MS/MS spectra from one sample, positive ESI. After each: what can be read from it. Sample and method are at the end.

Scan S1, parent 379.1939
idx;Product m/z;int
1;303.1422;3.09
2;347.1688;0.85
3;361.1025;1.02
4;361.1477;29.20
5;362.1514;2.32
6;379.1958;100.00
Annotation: No annotation. It comes off at 124 s.

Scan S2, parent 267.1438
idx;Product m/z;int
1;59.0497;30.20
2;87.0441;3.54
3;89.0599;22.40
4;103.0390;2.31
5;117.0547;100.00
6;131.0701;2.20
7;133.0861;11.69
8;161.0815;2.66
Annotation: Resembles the [M+H]+ spectrum of 2,5,8,11,14-Pentaoxahexadecan-16-ol (COCCOCCOCCOCCOCCO, m/z 253.1646); the precursor differs by +O -H2. That gives C11H22O7 ([M+H]+). Reads as CH2 oxidized to a carbonyl. Treat the relationship as a lead only. It comes off at 128 s.
Peak assignments: 161.0815 C7H13O4+; 117.0547 C5H9O3+; 103.0390 C4H7O3+; 89.0599 C4H9O2+; 87.0441 C4H7O2+; 59.0497 C3H7O+

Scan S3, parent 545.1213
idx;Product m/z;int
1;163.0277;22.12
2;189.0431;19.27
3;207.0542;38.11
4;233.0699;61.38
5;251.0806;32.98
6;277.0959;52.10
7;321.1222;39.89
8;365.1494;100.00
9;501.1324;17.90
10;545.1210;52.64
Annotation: Not annotated. It comes off at 133 s.

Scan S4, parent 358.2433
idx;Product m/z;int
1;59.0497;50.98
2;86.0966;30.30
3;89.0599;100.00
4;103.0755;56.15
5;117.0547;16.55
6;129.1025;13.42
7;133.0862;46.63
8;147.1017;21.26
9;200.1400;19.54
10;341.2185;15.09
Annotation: The ion is C15H36NO8+. Likely class: Organooxygen compounds. (p = 1.00). It comes off at 160 s.
Peak assignments: 147.1017 C7H15O3+; 117.0547 C5H9O3+; 103.0755 C5H11O2+; 89.0599 C4H9O2+; 59.0497 C3H7O+

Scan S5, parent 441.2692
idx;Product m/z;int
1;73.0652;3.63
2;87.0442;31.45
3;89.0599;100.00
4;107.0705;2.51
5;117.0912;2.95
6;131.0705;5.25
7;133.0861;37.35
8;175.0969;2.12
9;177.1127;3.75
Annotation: The ion is C20H41O10+. Likely class: Organooxygen compounds. (p = 1.00). It comes off at 165 s.
Possible structures (probability): decaethylene glycol, OCCOCCOCCOCCOCCOCCOCCOCCOCCOCCO as [M+H-H2O]+, p=0.20; CCOCCOCCOCCOCCOCCOCCOCCOCCC(=O)OC as [M+H]+, p=0.10; C=COCCOCCOCCOCCOCCOCCOCCOCCOCCO as [M+H]+ (in silico), p=0.07; 1,4,7,10,13,16,19,22,25,28-decaoxacyclotriacontane, C1COCCOCCOCCOCCOCCOCCOCCOCCOCCO1 as [M+H]+, p=0.05; something else, p=0.58
Peak assignments: 131.0705 C6H11O3+; 89.0599 C4H9O2+; 87.0442 C4H7O2+

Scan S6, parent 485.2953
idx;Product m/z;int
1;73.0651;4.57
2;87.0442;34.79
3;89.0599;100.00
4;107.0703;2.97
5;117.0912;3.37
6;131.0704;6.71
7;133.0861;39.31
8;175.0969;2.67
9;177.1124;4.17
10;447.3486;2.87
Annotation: The ion is C22H45O11+. (p = 0.97). It comes off at 171 s.
Peak assignments: 131.0704 C6H11O3+; 89.0599 C4H9O2+; 87.0442 C4H7O2+; 73.0651 C4H9O+

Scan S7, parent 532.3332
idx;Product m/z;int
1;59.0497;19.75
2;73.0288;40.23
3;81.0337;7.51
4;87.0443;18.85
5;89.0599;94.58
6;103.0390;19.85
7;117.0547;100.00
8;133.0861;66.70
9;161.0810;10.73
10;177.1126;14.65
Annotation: C23H50NO12+; most likely C23H46O12 as [M+NH4]+. No structure assigned. Likely class: Carboxylic acids and derivatives. (p = 0.95). It comes off at 184 s.
Possible structures for C23H46O12 [M+NH4]+ (probability): CCOCCOCCOCCOCCOCCOCCOCCOCCOCCOCC(=O)OC, p=0.30; CCOC(=O)CCOCCOCCOCCOCCOCCOCCOCCOCCOCCO, p=0.08; something else, p=0.62
Peak assignments: 161.0810 C7H13O4+; 117.0547 C5H9O3+; 103.0390 C4H7O3+; 89.0599 C4H9O2+; 87.0443 C4H7O2+; 81.0337 C5H5O+; 73.0288 C3H5O2+; 59.0497 C3H7O+

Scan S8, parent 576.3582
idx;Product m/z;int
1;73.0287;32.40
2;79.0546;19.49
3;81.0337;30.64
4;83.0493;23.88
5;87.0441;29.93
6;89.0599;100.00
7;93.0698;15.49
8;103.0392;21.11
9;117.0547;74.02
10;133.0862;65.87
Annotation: C25H54NO13+; most likely C25H50O13 as [M+NH4]+. No structure assigned. (p = 0.94). It comes off at 189 s.
Possible structures for C25H50O13 [M+NH4]+ (probability): CCOC(=O)CCOCCOCCOCCOCCOCCOCCOCCOCCOCCOCCO, p=0.34; CCOCCOCCOCCOCCOCCOCCOCCOCCOCCOCCOCC(=O)OC, p=0.06; something else, p=0.60
Peak assignments: 117.0547 C5H9O3+; 103.0392 C4H7O3+; 93.0698 C7H9+; 89.0599 C4H9O2+; 87.0441 C4H7O2+; 83.0493 C5H7O+; 81.0337 C5H5O+; 79.0546 C6H7+; 73.0287 C3H5O2+

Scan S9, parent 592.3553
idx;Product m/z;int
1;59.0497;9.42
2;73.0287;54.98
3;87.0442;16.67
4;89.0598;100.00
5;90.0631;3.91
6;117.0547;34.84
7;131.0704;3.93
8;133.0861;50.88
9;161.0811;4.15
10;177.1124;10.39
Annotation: C25H54NO14+; most likely C25H50O14 as [M+NH4]+. No structure assigned. Likely class: Carboxylic acids and derivatives. (p = 0.96). It comes off at 194 s.
Possible structures for C25H50O14 [M+NH4]+ (probability): O=COCCOCCOCCOCCOCCOCCOCCOCCOCCOCCOCCOCCO (in silico), p=0.19; COC(=O)COCCOCCOCCOCCOCCOCCOCCOCCOCCOCCOCCO, p=0.05; O=C(O)CCOCCOCCOCCOCCOCCOCCOCCOCCOCCOCCOCCO, p=0.04; something else, p=0.72
Peak assignments: 161.0811 C7H13O4+; 117.0547 C5H9O3+; 89.0598 C4H9O2+; 87.0442 C4H7O2+; 73.0287 C3H5O2+; 59.0497 C3H7O+

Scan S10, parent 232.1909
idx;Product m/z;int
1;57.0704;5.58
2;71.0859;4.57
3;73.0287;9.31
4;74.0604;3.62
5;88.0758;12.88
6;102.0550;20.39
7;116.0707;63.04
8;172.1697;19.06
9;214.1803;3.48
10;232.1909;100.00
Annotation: The ion is C12H26NO3+. (p = 0.99). It comes off at 218 s.
Peak assignments: 232.1909 precursor; 214.1803 C12H24NO2+; 172.1697 C10H22NO+; 116.0707 C5H10NO2+; 102.0550 C4H8NO2+; 88.0758 C4H10NO+; 74.0604 C3H8NO+; 73.0287 C3H5O2+; 71.0859 C5H11+; 57.0704 C4H9+

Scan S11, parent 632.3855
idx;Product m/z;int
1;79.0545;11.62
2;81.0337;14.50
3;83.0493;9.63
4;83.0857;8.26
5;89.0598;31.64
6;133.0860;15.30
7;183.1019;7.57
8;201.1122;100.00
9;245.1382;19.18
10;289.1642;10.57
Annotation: C28H58NO14+; most likely C28H54O14 as [M+NH4]+. No structure assigned. (p = 0.97). It comes off at 230 s.
Peak assignments: 289.1642 C14H25O6+; 245.1382 C12H21O5+; 201.1122 C10H17O4+; 183.1019 C10H15O3+; 89.0598 C4H9O2+; 83.0857 C6H11+; 83.0493 C5H7O+; 81.0337 C5H5O+; 79.0545 C6H7+

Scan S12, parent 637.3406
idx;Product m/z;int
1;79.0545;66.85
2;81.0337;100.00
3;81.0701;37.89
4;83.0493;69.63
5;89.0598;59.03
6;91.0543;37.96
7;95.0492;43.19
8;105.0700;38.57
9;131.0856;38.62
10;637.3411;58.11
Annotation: C28H54NaO14+; most likely C28H54O14 as [M+Na]+. No structure assigned. Another ion of the same compound would help confirm this. (p = 0.92). It comes off at 231 s.
Peak assignments: 637.3411 precursor; 131.0856 C10H11+; 105.0700 C8H9+; 95.0492 C6H7O+; 91.0543 C7H7+; 89.0598 C4H9O2+; 83.0493 C5H7O+; 81.0701 C6H9+; 81.0337 C5H5O+; 79.0545 C6H7+

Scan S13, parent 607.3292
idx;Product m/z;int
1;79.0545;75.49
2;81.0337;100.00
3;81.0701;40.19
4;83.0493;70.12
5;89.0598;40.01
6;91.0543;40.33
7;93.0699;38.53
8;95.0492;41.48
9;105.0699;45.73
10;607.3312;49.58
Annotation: C27H52NaO13+; most likely C27H52O13 as [M+Na]+. No structure assigned. Another ion of the same compound would help confirm this. (p = 0.91). It comes off at 245 s.
Peak assignments: 607.3312 precursor; 105.0699 C8H9+; 95.0492 C6H7O+; 93.0699 C7H9+; 91.0543 C7H7+; 89.0598 C4H9O2+; 83.0493 C5H7O+; 81.0701 C6H9+; 81.0337 C5H5O+; 79.0545 C6H7+

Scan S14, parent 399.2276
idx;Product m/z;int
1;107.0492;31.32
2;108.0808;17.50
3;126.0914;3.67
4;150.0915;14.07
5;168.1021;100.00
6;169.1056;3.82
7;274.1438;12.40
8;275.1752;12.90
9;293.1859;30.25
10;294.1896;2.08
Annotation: C23H31N2O4+; most likely C23H30N2O4 as [M+H]+. No structure assigned. (p = 0.85). It comes off at 257 s.
Peak assignments: 293.1859 C16H25N2O3+; 275.1752 C16H23N2O2+; 274.1438 C16H20NO3+; 168.1021 C9H14NO2+; 150.0915 C9H12NO+; 108.0808 C7H10N+; 107.0492 C7H7O+

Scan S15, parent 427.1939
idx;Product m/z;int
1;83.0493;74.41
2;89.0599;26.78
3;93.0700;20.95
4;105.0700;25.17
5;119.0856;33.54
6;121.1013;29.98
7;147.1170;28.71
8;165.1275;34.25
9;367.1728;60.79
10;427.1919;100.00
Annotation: C19H32NaO9+; most likely C19H32O9 as [M+Na]+. No structure assigned. Likely class: Carboxylic acids and derivatives. (p = 0.96). It comes off at 263 s.
Peak assignments: 427.1919 precursor; 367.1728 C17H28NaO7+; 165.1275 C11H17O+; 147.1170 C11H15+; 121.1013 C9H13+; 119.0856 C9H11+; 105.0700 C8H9+; 93.0700 C7H9+; 89.0599 C4H9O2+; 83.0493 C5H7O+

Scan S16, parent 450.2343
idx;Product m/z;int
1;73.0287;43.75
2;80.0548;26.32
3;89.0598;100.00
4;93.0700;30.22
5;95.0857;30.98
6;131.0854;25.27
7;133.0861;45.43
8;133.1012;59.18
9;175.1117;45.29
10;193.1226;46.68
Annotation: C20H36NO10+; most likely C20H32O10 as [M+NH4]+. No structure assigned. (p = 0.94). It comes off at 275 s.
Peak assignments: 193.1226 C12H17O2+; 175.1117 C12H15O+; 131.0854 C10H11+; 95.0857 C7H11+; 93.0700 C7H9+; 89.0598 C4H9O2+; 73.0287 C3H5O2+

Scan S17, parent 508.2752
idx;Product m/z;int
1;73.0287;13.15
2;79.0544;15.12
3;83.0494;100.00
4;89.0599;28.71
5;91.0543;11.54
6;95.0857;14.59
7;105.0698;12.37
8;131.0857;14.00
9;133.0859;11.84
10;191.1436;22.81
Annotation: C23H42NO11+; most likely C23H38O11 as [M+NH4]+. No structure assigned. (p = 0.87). It comes off at 282 s.
Peak assignments: 191.1436 C13H19O+; 131.0857 C10H11+; 105.0698 C8H9+; 95.0857 C7H11+; 91.0543 C7H7+; 89.0599 C4H9O2+; 83.0494 C5H7O+; 79.0544 C6H7+; 73.0287 C3H5O2+

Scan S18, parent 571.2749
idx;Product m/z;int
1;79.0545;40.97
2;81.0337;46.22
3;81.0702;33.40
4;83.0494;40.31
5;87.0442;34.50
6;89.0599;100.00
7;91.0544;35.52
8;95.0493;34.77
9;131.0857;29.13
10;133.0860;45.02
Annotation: Formula only (level 4): C28H42O12, [M+H]+. It comes off at 285 s.
Peak assignments: 131.0857 C10H11+; 95.0493 C6H7O+; 91.0544 C7H7+; 89.0599 C4H9O2+; 87.0442 C4H7O2+; 83.0494 C5H7O+; 81.0702 C6H9+; 81.0337 C5H5O+; 79.0545 C6H7+

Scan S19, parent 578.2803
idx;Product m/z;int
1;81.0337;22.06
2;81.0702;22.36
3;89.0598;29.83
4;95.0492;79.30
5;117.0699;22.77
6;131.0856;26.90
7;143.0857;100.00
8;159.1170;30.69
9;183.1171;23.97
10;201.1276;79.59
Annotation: C26H44NO13+; most likely C26H40O13 as [M+NH4]+. No structure assigned. (p = 0.87). It comes off at 286 s.
Peak assignments: 201.1276 C14H17O+; 183.1171 C14H15+; 159.1170 C12H15+; 143.0857 C11H11+; 131.0856 C10H11+; 117.0699 C9H9+; 95.0492 C6H7O+; 89.0598 C4H9O2+; 81.0702 C6H9+; 81.0337 C5H5O+

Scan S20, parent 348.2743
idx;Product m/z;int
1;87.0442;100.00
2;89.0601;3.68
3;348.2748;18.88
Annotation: Ion formula probably C18H38NO5+. (p = 0.58). It comes off at 287 s.
Peak assignments: 348.2748 precursor; 87.0442 C4H7O2+

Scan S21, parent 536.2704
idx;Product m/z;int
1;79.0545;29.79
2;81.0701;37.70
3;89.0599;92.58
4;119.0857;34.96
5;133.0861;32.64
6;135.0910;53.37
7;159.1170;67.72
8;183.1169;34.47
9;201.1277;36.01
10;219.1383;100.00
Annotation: C24H42NO12+; most likely C24H38O12 as [M+NH4]+. No structure assigned. (p = 0.93). It comes off at 290 s.
Peak assignments: 219.1383 C14H19O2+; 201.1277 C14H17O+; 183.1169 C14H15+; 159.1170 C12H15+; 119.0857 C9H11+; 89.0599 C4H9O2+; 81.0701 C6H9+; 79.0545 C6H7+

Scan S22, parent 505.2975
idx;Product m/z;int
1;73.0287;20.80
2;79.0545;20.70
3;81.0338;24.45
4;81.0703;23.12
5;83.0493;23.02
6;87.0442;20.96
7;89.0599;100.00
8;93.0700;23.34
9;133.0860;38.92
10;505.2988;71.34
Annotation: C23H46NaO10+; most likely C23H46O10 as [M+Na]+. No structure assigned. Another ion of the same compound would help confirm this. (p = 0.92). It comes off at 293 s.
Peak assignments: 505.2988 precursor; 93.0700 C7H9+; 89.0599 C4H9O2+; 87.0442 C4H7O2+; 83.0493 C5H7O+; 81.0703 C6H9+; 81.0338 C5H5O+; 79.0545 C6H7+; 73.0287 C3H5O2+

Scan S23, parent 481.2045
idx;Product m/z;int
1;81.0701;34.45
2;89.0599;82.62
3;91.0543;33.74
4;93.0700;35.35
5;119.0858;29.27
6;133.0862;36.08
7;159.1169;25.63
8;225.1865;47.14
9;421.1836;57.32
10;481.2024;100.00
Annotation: C22H34NaO10+; most likely C22H34O10 as [M+Na]+. No structure assigned. (p = 0.94). It comes off at 294 s.
Peak assignments: 481.2024 precursor; 421.1836 C20H30NaO8+; 159.1169 C12H15+; 119.0858 C9H11+; 93.0700 C7H9+; 91.0543 C7H7+; 89.0599 C4H9O2+; 81.0701 C6H9+

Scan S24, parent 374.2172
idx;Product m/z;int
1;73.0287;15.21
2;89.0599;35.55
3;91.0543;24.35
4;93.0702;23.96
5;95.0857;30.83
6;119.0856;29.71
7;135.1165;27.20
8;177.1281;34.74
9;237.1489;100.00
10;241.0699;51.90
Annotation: C18H32NO7+; most likely C18H28O7 as [M+NH4]+. No structure assigned. (p = 0.97). It comes off at 294 s.
Peak assignments: 237.1489 C14H21O3+; 177.1281 C12H17O+; 135.1165 C10H15+; 119.0856 C9H11+; 95.0857 C7H11+; 93.0702 C7H9+; 91.0543 C7H7+; 89.0599 C4H9O2+; 73.0287 C3H5O2+

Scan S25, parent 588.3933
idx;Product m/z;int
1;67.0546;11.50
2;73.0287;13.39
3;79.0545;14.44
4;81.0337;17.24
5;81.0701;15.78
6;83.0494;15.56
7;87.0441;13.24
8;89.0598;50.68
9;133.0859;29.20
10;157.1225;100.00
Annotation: C27H58NO12+; most likely C27H54O12 as [M+NH4]+. No structure assigned. (p = 0.97). It comes off at 295 s.
Possible structures for C27H54O12 [M+NH4]+ (probability): CCCCCCC(=O)OCCOCCOCCOCCOCCOCCOCCOCCOCCOCCO, p=0.43; something else, p=0.57
Peak assignments: 157.1225 C9H17O2+; 89.0598 C4H9O2+; 87.0441 C4H7O2+; 83.0494 C5H7O+; 81.0701 C6H9+; 81.0337 C5H5O+; 79.0545 C6H7+; 73.0287 C3H5O2+; 67.0546 C5H7+

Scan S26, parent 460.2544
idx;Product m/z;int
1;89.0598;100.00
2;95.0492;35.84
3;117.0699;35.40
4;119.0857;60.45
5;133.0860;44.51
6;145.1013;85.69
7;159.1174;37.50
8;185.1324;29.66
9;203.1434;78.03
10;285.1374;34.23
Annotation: C22H38NO9+; most likely C22H34O9 as [M+NH4]+. No structure assigned. (p = 0.90). It comes off at 306 s.
Peak assignments: 203.1434 C14H19O+; 185.1324 C14H17+; 159.1174 C12H15+; 145.1013 C11H13+; 119.0857 C9H11+; 117.0699 C9H9+; 95.0492 C6H7O+; 89.0598 C4H9O2+

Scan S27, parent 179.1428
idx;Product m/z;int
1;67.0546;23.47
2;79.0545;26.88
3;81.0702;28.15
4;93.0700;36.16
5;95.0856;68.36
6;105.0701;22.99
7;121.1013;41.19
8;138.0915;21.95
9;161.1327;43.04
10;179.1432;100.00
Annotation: The ion is best explained as C12H19O+. It comes off at 306 s.
Peak assignments: 179.1432 precursor; 161.1327 C12H17+; 121.1013 C9H13+; 105.0701 C8H9+; 95.0856 C7H11+; 93.0700 C7H9+; 81.0702 C6H9+; 79.0545 C6H7+; 67.0546 C5H7+

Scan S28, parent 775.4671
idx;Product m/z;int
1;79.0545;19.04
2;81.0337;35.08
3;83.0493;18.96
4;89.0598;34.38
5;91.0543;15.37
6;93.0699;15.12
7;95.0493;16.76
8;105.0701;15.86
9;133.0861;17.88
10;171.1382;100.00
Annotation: The ion is C36H71O17+. Another ion of the same compound would help confirm this. (p = 0.92). It comes off at 324 s.
Peak assignments: 171.1382 C10H19O2+; 105.0701 C8H9+; 95.0493 C6H7O+; 93.0699 C7H9+; 91.0543 C7H7+; 89.0598 C4H9O2+; 83.0493 C5H7O+; 81.0337 C5H5O+; 79.0545 C6H7+

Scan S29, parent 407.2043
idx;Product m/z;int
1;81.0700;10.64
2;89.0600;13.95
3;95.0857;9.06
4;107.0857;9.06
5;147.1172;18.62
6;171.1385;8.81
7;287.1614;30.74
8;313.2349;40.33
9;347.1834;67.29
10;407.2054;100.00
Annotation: C20H32NaO7+; most likely C20H32O7 as [M+Na]+. No structure assigned. (p = 0.99). It comes off at 326 s.
Possible structures for C20H32O7 [M+Na]+ (probability): CC(=O)OC1CC2(C)C(OC(C)=O)C(C)(O)CCC2C(C)(C)C1OC(C)=O, p=0.10; something else, p=0.90
Peak assignments: 407.2054 precursor; 347.1834 C18H28NaO5+; 287.1614 C16H24NaO3+; 171.1385 C10H19O2+; 147.1172 C11H15+; 107.0857 C8H11+; 95.0857 C7H11+; 89.0600 C4H9O2+; 81.0700 C6H9+

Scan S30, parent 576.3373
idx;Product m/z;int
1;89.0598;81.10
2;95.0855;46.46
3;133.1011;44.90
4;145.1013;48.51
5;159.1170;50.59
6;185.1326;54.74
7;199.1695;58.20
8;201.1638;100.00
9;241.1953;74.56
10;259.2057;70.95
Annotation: C28H50NO11+; most likely C28H46O11 as [M+NH4]+. No structure assigned. (p = 0.81). It comes off at 354 s.
Peak assignments: 259.2057 C18H27O+; 241.1953 C18H25+; 201.1638 C15H21+; 199.1695 C12H23O2+; 185.1326 C14H17+; 159.1170 C12H15+; 145.1013 C11H13+; 95.0855 C7H11+; 89.0598 C4H9O2+

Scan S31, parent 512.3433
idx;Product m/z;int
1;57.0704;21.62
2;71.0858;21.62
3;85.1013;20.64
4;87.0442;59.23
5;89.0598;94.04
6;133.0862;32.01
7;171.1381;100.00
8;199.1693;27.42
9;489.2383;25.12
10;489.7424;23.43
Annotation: C24H50NO10+; most likely C24H46O10 as [M+NH4]+. No structure assigned. Likely class: Fatty Acyls. (p = 0.93). It comes off at 354 s.
Possible structures for C24H46O10 [M+NH4]+ (probability): CCCCCCCC(=O)OCCOCCOCCOCCOCCOCCOCCOC(C)=O, p=0.21; CCCCC(CC)C(=O)OCCOCCOCCOCCOCCOCCOCCOC(C)=O, p=0.11; CCCCCCCC(=O)OCCOCCOCCOCCOCCOCCOCCC(=O)OC, p=0.09; something else, p=0.59
Peak assignments: 199.1693 C12H23O2+; 171.1381 C10H19O2+; 89.0598 C4H9O2+; 87.0442 C4H7O2+; 85.1013 C6H13+; 71.0858 C5H11+; 57.0704 C4H9+

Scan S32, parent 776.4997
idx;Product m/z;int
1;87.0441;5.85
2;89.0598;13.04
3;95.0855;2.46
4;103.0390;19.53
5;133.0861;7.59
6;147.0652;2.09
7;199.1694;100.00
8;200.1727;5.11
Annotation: C36H74NO16+; most likely C36H70O16 as [M+NH4]+. No structure assigned. Likely class: Carboxylic acids and derivatives. (p = 0.96). It comes off at 362 s.
Possible structures for C36H70O16 [M+NH4]+ (probability): CCCCCCCCCC(=O)OCCOCCOCCOCCOCCOCCOCCOCCOCCOCCOCCOCCOCC(=O)O, p=0.45; CCCCCCCCCC(=O)OCCOC(=O)COCCOCCOCCOCCOCCOCCOCCOCCOCCOCCOCCO (in silico), p=0.05; something else, p=0.50
Peak assignments: 199.1694 C12H23O2+; 103.0390 C4H7O3+; 89.0598 C4H9O2+; 87.0441 C4H7O2+

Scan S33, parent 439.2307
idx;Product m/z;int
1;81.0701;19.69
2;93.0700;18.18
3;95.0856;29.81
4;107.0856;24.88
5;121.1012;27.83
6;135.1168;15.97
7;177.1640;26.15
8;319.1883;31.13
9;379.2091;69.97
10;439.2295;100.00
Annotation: C21H36NaO8+; most likely C21H36O8 as [M+Na]+. No structure assigned. Likely class: Carboxylic acids and derivatives. (p = 0.96). It comes off at 369 s.
Peak assignments: 439.2295 precursor; 379.2091 C19H32NaO6+; 319.1883 C17H28NaO4+; 177.1640 C13H21+; 135.1168 C10H15+; 121.1012 C9H13+; 107.0856 C8H11+; 95.0856 C7H11+; 93.0700 C7H9+; 81.0701 C6H9+

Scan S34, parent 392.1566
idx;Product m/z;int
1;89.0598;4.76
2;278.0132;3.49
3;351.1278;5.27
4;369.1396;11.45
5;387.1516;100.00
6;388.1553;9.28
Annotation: No confident match or formula. It comes off at 370 s.

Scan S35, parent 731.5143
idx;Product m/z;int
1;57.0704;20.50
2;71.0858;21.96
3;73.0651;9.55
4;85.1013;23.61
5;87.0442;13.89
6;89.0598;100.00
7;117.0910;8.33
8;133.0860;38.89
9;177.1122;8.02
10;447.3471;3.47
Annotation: C36H75O14+; most likely C36H74O14 as [M+H]+. No structure assigned. Likely class: Organooxygen compounds. (p = 0.95). It comes off at 375 s.
Possible structures for C36H74O14 [M+H]+ (probability): CCCCCCCCCCOCCOCCOCCOCCOCCOCCOCCOCCOCCOCCOCCOCCOCCO, p=0.48; something else, p=0.52
Peak assignments: 117.0910 C6H13O2+; 89.0598 C4H9O2+; 87.0442 C4H7O2+; 85.1013 C6H13+; 73.0651 C4H9O+; 71.0858 C5H11+; 57.0704 C4H9+

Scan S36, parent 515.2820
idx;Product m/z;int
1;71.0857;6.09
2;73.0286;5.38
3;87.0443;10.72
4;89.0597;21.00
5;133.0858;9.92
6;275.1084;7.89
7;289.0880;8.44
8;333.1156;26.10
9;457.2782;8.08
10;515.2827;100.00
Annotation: C24H44NaO10+; most likely C24H44O10 as [M+Na]+. No structure assigned. Likely class: Carboxylic acids and derivatives. (p = 0.95). It comes off at 410 s.
Peak assignments: 515.2827 precursor; 457.2782 C22H42NaO8+; 333.1156 C12H22NaO9+; 89.0597 C4H9O2+; 87.0443 C4H7O2+; 73.0286 C3H5O2+; 71.0857 C5H11+

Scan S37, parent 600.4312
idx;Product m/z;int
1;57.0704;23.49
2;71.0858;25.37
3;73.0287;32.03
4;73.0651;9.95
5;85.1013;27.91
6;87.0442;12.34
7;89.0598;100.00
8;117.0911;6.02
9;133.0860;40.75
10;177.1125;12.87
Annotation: C29H62NO11+; most likely C29H58O11 as [M+NH4]+. No structure assigned. (p = 0.98). It comes off at 412 s.
Possible structures for C29H58O11 [M+NH4]+ (probability): CCCCCCCCCCOCCOCCOCCOCCOCCOCCOCCOCCOCCC(=O)O, p=0.30; CCCCCCCCCCOCCOCCOCCOCCOCCOCCOCCOCCOCC(=O)OC, p=0.07; something else, p=0.63
Peak assignments: 117.0911 C6H13O2+; 89.0598 C4H9O2+; 87.0442 C4H7O2+; 85.1013 C6H13+; 73.0651 C4H9O+; 73.0287 C3H5O2+; 71.0858 C5H11+; 57.0704 C4H9+

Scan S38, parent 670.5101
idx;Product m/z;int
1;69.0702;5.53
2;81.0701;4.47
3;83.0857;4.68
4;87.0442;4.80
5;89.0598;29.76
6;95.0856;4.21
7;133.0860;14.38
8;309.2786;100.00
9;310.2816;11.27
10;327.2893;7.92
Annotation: The ion is C34H72NO11+. Another ion of the same compound would help confirm this. (p = 0.92). It comes off at 417 s.
Peak assignments: 327.2893 C20H39O3+; 309.2786 C20H37O2+; 95.0856 C7H11+; 89.0598 C4H9O2+; 87.0442 C4H7O2+; 83.0857 C6H11+; 81.0701 C6H9+; 69.0702 C5H9+

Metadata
Organism: Homo sapiens
Acquired on: Q Exactive
Swab type: S1
Method: C18 RP-UHPLC Q Exactive positive
Extract: 100% water
Material: feces
Dataset: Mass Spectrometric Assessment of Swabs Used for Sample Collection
